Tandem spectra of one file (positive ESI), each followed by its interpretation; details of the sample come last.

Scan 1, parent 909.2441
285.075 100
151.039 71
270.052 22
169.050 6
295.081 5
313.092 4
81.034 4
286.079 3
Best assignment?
Unknown. Energy setting: 27.5.

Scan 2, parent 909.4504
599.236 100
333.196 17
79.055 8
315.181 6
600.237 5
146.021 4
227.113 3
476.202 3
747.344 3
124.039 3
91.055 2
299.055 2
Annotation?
Unknown. Energy setting: 27.5.

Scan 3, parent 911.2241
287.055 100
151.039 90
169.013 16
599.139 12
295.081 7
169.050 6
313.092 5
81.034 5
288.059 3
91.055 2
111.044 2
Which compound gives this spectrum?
No annotation. Energy setting: 27.5.

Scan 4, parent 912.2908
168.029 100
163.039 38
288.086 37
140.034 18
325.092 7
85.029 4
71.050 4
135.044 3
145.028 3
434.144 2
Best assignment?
Not annotated. Energy setting: 27.5.

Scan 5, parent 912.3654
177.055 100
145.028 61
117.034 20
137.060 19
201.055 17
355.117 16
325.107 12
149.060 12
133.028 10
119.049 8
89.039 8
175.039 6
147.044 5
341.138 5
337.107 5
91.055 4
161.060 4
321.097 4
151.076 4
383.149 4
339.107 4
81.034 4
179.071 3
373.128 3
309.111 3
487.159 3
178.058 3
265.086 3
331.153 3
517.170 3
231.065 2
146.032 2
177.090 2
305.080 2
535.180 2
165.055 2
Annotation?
No annotation. Energy setting: 27.5.

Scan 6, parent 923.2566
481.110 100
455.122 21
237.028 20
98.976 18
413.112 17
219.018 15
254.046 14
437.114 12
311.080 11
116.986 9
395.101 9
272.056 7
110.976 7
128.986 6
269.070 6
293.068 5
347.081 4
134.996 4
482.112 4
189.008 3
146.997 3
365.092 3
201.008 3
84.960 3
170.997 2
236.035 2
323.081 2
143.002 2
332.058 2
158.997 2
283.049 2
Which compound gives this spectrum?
No confident match or formula. Energy setting: 27.5.

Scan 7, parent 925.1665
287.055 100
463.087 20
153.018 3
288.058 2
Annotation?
Ion formula C42H37O24+; adduct and structure open. Confidence 0.98. Energy setting: 27.5.
Chance of each structure for C21H18O12 [2M+H]+: Luteolin 7-glucuronide, O=C(O)C1OC(Oc2cc(O)c3c(=O)cc(-c4ccc(O)c(O)c4)oc3c2)C(O)C(O)C1O 30%; Scutellarein-7-glucuronide, O=C(O)C1OC(Oc2cc3oc(-c4ccc(O)cc4)cc(=O)c3c(O)c2O)C(O)C(O)C1O 6%; none of these 64%
Assigned peaks: 463.087 = C21H19O12+; 287.055 = C15H11O6+

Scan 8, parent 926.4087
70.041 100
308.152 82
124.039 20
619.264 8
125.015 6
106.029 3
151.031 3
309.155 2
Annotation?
Not annotated. Energy setting: 27.5.

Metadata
Study organism: Scutellaria barbata
Instrument: Q Exactive
Study: Reference metabolome of Scutellaria barbata, several tissues, redundant spectra removed
